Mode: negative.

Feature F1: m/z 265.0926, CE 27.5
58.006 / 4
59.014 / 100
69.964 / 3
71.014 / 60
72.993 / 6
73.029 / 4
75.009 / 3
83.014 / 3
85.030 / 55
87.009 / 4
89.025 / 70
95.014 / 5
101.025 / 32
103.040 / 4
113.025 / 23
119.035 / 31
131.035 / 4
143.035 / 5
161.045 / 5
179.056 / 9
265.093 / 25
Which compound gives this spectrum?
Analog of 2-methylidene-4-[(2R,3R,4S,5S,6R)-3,4,5-trihydroxy-6-(hydroxymethyl)oxan-2-yl]oxybutanoic acid (C=C(CCOC1OC(CO)C(O)C(O)C1O)C(=O)O); mass difference -12.0000, -C. (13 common, 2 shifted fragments) Ion C10H17O8-, neutral C10H18O8. The link is tentative. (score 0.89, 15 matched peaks).
Annotated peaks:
265.093 = precursor
143.035 = C6H7O4-
131.035 = C5H7O4-
119.035 = C4H7O4-
113.025 = C5H5O3-
103.040 = C4H7O3-
101.025 = C4H5O3-
95.014 = C5H3O2-
89.025 = C3H5O3-
87.009 = C3H3O3-
85.030 = C4H5O2-
83.014 = C4H3O2-
75.009 = C2H3O3-
73.029 = C3H5O2-
72.993 = C2HO3-
71.014 = C3H3O2-
59.014 = C2H3O2-

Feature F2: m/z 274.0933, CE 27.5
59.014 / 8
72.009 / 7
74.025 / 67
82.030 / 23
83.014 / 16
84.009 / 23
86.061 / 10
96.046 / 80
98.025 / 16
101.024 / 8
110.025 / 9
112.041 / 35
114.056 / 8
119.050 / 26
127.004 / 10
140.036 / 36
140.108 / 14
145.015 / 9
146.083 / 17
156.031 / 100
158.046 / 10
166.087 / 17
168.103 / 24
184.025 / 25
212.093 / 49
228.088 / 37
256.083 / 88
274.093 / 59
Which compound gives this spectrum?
The ion is C11H16NO7-. Class: Carboxylic acids and derivatives.
Annotated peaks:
274.093 = precursor
256.083 = C11H14NO6- loss of H2O
228.088 = C10H14NO5- loss of CH2O2
212.093 = C10H14NO4- loss of CH2O3
184.025 = C7H6NO5- loss of C4H10O2
168.103 = C9H14NO2-
166.087 = C9H12NO2-
158.046 = C6H8NO4-
156.031 = C6H6NO4-
146.083 = C6H12NO3-
145.015 = C5H5O5-
140.108 = C8H14NO-
140.036 = C6H6NO3-
127.004 = C5H3O4-
119.050 = C8H7O-
114.056 = C5H8NO2-
112.041 = C5H6NO2-
110.025 = C5H4NO2-
101.024 = C4H5O3-
98.025 = C4H4NO2-
96.046 = C5H6NO-
86.061 = C4H8NO-
84.009 = C3H2NO2-
83.014 = C4H3O2-
82.030 = C4H4NO-
74.025 = C2H4NO2-
72.009 = C2H2NO2-
59.014 = C2H3O2-

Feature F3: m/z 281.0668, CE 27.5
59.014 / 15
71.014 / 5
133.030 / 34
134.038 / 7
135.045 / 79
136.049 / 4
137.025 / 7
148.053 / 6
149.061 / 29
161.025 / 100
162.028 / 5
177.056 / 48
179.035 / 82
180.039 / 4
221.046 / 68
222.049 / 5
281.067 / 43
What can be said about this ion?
The ion is C13H13O7-. Class: Cinnamic acids and derivatives.
Annotated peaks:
281.067 = precursor
221.046 = C11H9O5- loss of C2H4O2
179.035 = C9H7O4-
177.056 = C10H9O3-
161.025 = C9H5O3-
149.061 = C9H9O2-
137.025 = C7H5O3-
135.045 = C8H7O2-
133.030 = C8H5O2-
71.014 = C3H3O2-
59.014 = C2H3O2-

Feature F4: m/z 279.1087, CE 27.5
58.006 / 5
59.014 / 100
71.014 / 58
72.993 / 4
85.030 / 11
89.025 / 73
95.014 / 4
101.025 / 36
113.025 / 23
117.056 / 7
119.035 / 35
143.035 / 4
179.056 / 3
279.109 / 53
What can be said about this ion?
Ion C11H19O8-, likely [M-H]- of C11H20O8; structure open.
Annotated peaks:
279.109 = precursor
143.035 = C6H7O4-
119.035 = C4H7O4-
117.056 = C5H9O3-
113.025 = C5H5O3-
101.025 = C4H5O3-
89.025 = C3H5O3-
85.030 = C4H5O2-
72.993 = C2HO3-
71.014 = C3H3O2-
59.014 = C2H3O2-

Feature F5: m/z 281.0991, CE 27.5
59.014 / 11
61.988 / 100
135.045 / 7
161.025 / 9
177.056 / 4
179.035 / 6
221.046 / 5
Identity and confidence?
The ion is C9H17N2O8-.
Annotated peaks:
135.045 = C8H7O2-
59.014 = C2H3O2-

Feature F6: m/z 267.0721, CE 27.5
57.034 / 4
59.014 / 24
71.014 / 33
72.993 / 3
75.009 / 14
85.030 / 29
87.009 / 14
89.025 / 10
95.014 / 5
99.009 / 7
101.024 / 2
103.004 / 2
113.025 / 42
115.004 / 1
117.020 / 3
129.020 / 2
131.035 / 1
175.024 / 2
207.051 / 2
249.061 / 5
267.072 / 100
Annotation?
Ion C9H15O9-, likely [M-H]- of C9H16O9; structure open.
Structure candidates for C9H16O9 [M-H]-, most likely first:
O=C(O)C1OC(OCC(O)CO)C(O)C(O)C1O (in silico) 0.06
O=C(O)C1OC(C(O)C(O)CO)C(O)C(O)C1O 0.05
O=C(O)C1OC(OC(CO)CO)C(O)C(O)C1O (in silico) 0.04
something else 0.85
Annotated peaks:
267.072 = precursor
249.061 = C9H13O8- loss of H2O
175.024 = C6H7O6- loss of C3H8O3
129.020 = C5H5O4-
117.020 = C4H5O4-
113.025 = C5H5O3-
103.004 = C3H3O4-
101.024 = C4H5O3-
99.009 = C4H3O3-
95.014 = C5H3O2-
89.025 = C3H5O3-
87.009 = C3H3O3-
85.030 = C4H5O2-
75.009 = C2H3O3-
72.993 = C2HO3-
71.014 = C3H3O2-
59.014 = C2H3O2-
57.034 = C3H5O-

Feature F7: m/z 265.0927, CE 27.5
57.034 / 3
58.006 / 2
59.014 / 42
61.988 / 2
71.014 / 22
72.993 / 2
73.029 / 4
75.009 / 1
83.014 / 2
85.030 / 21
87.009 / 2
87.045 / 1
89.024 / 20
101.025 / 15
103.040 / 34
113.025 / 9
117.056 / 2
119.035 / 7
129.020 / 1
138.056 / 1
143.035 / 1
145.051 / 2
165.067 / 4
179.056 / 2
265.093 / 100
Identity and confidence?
Ion C10H17O8-, likely [M-H]- of C10H18O8; structure open. Class: Organooxygen compounds.
Structure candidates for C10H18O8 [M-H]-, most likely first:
CC(C)(OC1OC(CO)C(O)C(O)C1O)C(=O)O 0.23
something else 0.77
Annotated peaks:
265.093 = precursor
145.051 = C6H9O4-
119.035 = C4H7O4-
117.056 = C5H9O3-
113.025 = C5H5O3-
103.040 = C4H7O3-
101.025 = C4H5O3-
89.024 = C3H5O3-
87.009 = C3H3O3-
85.030 = C4H5O2-
83.014 = C4H3O2-
73.029 = C3H5O2-
72.993 = C2HO3-
71.014 = C3H3O2-
59.014 = C2H3O2-
57.034 = C3H5O-

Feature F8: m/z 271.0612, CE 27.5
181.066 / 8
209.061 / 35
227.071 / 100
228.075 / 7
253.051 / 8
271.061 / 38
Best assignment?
Ion C15H11O5-, likely [M-H]- of C15H12O5; structure open.
Annotated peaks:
271.061 = precursor
253.051 = C15H9O4- loss of H2O
227.071 = C14H11O3- loss of CO2
209.061 = C14H9O2- loss of CH2O3
181.066 = C13H9O- loss of C2H2O4

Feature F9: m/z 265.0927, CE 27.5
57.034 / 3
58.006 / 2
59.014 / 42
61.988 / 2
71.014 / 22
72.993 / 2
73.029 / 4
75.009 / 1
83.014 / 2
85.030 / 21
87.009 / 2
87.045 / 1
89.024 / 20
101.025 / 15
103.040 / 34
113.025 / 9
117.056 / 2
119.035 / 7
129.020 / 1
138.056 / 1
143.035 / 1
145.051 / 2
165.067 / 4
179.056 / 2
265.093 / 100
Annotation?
Ion C10H17O8-, likely [M-H]- of C10H18O8; structure open. Class: Organooxygen compounds.
Structure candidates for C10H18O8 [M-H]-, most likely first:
CC(C)(OC1OC(CO)C(O)C(O)C1O)C(=O)O 0.23
something else 0.77
Annotated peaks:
265.093 = precursor
145.051 = C6H9O4-
119.035 = C4H7O4-
117.056 = C5H9O3-
113.025 = C5H5O3-
103.040 = C4H7O3-
101.025 = C4H5O3-
89.024 = C3H5O3-
87.009 = C3H3O3-
85.030 = C4H5O2-
83.014 = C4H3O2-
73.029 = C3H5O2-
72.993 = C2HO3-
71.014 = C3H3O2-
59.014 = C2H3O2-
57.034 = C3H5O-

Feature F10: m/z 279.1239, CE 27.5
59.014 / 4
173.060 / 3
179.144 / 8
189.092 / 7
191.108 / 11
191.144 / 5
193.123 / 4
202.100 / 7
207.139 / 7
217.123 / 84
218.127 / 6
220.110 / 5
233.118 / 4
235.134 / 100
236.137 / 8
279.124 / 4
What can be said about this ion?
Ion C15H19O5-, likely [M-H]- of C15H20O5; structure open.
Annotated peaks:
279.124 = precursor
235.134 = C14H19O3- loss of CO2
233.118 = C14H17O3- loss of CH2O2
217.123 = C14H17O2- loss of CH2O3
207.139 = C13H19O2- loss of C2O3
193.123 = C12H17O2- loss of C3H2O3
191.144 = C13H19O- loss of C2O4
191.108 = C12H15O2- loss of C3H4O3
189.092 = C12H13O2- loss of C3H6O3
179.144 = C12H19O- loss of C3O4

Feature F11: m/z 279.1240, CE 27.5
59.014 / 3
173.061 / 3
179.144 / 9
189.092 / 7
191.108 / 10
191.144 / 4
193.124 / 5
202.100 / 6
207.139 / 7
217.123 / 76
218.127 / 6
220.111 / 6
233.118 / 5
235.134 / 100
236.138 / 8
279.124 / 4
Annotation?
Ion C15H19O5-, likely [M-H]- of C15H20O5; structure open.
Annotated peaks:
279.124 = precursor
235.134 = C14H19O3- loss of CO2
233.118 = C14H17O3- loss of CH2O2
217.123 = C14H17O2- loss of CH2O3
207.139 = C13H19O2- loss of C2O3
193.124 = C12H17O2- loss of C3H2O3
191.144 = C13H19O- loss of C2O4
191.108 = C12H15O2- loss of C3H4O3
189.092 = C12H13O2- loss of C3H6O3
179.144 = C12H19O- loss of C3O4

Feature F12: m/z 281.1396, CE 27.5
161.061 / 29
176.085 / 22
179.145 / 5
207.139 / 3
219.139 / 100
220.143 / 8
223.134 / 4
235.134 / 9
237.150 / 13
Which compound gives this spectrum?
The ion is C15H21O5-.
Annotated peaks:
237.150 = C14H21O3- loss of CO2
235.134 = C14H19O3- loss of CH2O2
219.139 = C14H19O2- loss of CH2O3
179.145 = C12H19O-
176.085 = C11H12O2-•
161.061 = C10H9O2-

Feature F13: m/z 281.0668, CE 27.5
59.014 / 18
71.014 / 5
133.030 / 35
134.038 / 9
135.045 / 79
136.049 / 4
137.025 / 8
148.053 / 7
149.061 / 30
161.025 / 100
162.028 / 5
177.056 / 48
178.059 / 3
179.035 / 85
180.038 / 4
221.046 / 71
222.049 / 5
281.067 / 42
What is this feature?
The ion is C13H13O7-. Class: Cinnamic acids and derivatives.
Annotated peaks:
281.067 = precursor
221.046 = C11H9O5- loss of C2H4O2
179.035 = C9H7O4-
177.056 = C10H9O3-
161.025 = C9H5O3-
149.061 = C9H9O2-
137.025 = C7H5O3-
135.045 = C8H7O2-
133.030 = C8H5O2-
71.014 = C3H3O2-
59.014 = C2H3O2-

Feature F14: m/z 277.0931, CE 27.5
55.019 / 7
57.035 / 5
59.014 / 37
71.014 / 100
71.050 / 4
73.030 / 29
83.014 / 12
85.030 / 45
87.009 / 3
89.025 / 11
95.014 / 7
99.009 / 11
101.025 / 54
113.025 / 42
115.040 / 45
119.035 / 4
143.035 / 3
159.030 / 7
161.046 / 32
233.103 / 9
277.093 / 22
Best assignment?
The ion is C11H17O8-.
Annotated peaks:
277.093 = precursor
233.103 = C10H17O6- loss of CO2
161.046 = C6H9O5-
159.030 = C6H7O5-
115.040 = C5H7O3-
113.025 = C5H5O3-
101.025 = C4H5O3-
99.009 = C4H3O3-
95.014 = C5H3O2-
89.025 = C3H5O3-
85.030 = C4H5O2-
83.014 = C4H3O2-
73.030 = C3H5O2-
71.050 = C4H7O-
71.014 = C3H3O2-
59.014 = C2H3O2-
57.035 = C3H5O-
55.019 = C3H3O-

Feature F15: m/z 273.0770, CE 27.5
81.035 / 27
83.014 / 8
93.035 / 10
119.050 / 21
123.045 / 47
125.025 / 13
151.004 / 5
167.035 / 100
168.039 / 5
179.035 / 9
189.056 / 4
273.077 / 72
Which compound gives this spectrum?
Putatively phloretin (C15H14O5, [M-H]-): O=C(CCc1ccc(O)cc1)c1c(O)cc(O)cc1O. (Phenylpropanoids and polyketides > Linear 1,3-diarylpropanoids).
Annotated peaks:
273.077 = precursor
189.056 = C11H9O3- loss of C4H4O2
179.035 = C9H7O4- (*CCC(=O)c1c(O)cc(O)cc1O)
167.035 = C8H7O4- (*CC(=O)c1c(O)cc(O)cc1O)
125.025 = C6H5O3- (*c1c(O)cc(O)cc1O)
123.045 = C7H7O2-
119.050 = C8H7O- (*CCc1ccc(O)cc1)
93.035 = C6H5O- (*c1ccc(O)cc1)
83.014 = C4H3O2-
81.035 = C5H5O-

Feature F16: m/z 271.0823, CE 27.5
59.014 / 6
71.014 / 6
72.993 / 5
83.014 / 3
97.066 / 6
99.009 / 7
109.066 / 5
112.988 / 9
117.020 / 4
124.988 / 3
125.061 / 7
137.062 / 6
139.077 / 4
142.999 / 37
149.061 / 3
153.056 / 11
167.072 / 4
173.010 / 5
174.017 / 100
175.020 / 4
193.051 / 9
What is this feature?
Ion C12H15O7-, likely [M-H]- of C12H16O7; structure open.
Annotated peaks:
193.051 = C10H9O4- loss of C2H6O3
174.017 = C6H6O6-•
173.010 = C6H5O6- loss of C6H10O
153.056 = C8H9O3-
142.999 = C5H3O5-
139.077 = C8H11O2-
137.062 = C8H9O2-
125.061 = C7H9O2-
112.988 = C4HO4-
109.066 = C7H9O-
99.009 = C4H3O3-
97.066 = C6H9O-
72.993 = C2HO3-
71.014 = C3H3O2-
59.014 = C2H3O2-

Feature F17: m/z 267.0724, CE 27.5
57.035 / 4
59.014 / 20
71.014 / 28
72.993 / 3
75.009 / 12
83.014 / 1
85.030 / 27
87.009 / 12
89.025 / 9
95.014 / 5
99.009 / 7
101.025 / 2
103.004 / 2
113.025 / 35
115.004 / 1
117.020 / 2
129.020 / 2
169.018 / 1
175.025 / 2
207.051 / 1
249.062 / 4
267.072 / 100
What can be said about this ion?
Ion C9H15O9-, likely [M-H]- of C9H16O9; structure open.
Structure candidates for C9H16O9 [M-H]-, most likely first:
O=C(O)C1OC(OCC(O)CO)C(O)C(O)C1O (in silico) 0.06
O=C(O)C1OC(C(O)C(O)CO)C(O)C(O)C1O 0.05
O=C(O)C1OC(OC(CO)CO)C(O)C(O)C1O (in silico) 0.04
something else 0.85
Annotated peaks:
267.072 = precursor
249.062 = C9H13O8- loss of H2O
175.025 = C6H7O6- loss of C3H8O3
129.020 = C5H5O4-
117.020 = C4H5O4-
113.025 = C5H5O3-
103.004 = C3H3O4-
101.025 = C4H5O3-
99.009 = C4H3O3-
95.014 = C5H3O2-
89.025 = C3H5O3-
87.009 = C3H3O3-
85.030 = C4H5O2-
75.009 = C2H3O3-
72.993 = C2HO3-
71.014 = C3H3O2-
59.014 = C2H3O2-
57.035 = C3H5O-

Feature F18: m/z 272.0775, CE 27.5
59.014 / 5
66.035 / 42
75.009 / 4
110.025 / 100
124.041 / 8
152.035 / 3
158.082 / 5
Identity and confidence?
Ion C11H14NO7-, likely [M-H]- of C11H15NO7; structure open.
Structure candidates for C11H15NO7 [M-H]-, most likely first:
O=C(OC1OC(CO)C(O)C(O)C1O)c1ccc[nH]1 0.35
something else 0.65
Annotated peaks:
158.082 = C7H12NO3-
124.041 = C6H6NO2-
110.025 = C5H4NO2-
66.035 = C4H4N-
59.014 = C2H3O2-

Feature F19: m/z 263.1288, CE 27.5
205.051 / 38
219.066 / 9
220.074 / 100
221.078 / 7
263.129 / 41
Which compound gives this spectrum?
The ion is C15H19O4-. Class: Prenol lipids.
Annotated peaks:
263.129 = precursor
220.074 = C12H12O4-•
219.066 = C12H11O4- loss of C3H8
205.051 = C11H9O4- loss of C4H10

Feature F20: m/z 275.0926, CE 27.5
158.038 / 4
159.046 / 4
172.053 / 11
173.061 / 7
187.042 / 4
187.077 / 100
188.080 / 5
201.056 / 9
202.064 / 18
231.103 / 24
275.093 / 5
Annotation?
Ion C15H15O5-, likely [M-H]- of C15H16O5; structure open.
Structure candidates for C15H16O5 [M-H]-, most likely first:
Ascochitine, CCC(C)c1occ2c(O)c(C(=O)O)c(=O)cc-2c1C 0.16
CC(O)CC=CC1=CC2=CC(=O)C(C)(O)C(=O)C2=CO1 0.13
something else 0.71
Annotated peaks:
275.093 = precursor
231.103 = C14H15O3- loss of CO2
202.064 = C12H10O3-•
201.056 = C12H9O3- loss of C3H6O2
187.077 = C12H11O2- loss of C3H4O3
173.061 = C11H9O2-
172.053 = C11H8O2-•
159.046 = C10H7O2-

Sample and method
Species named by the depositors: Ziziphus jujuba
Instrument: Q Exactive
Title: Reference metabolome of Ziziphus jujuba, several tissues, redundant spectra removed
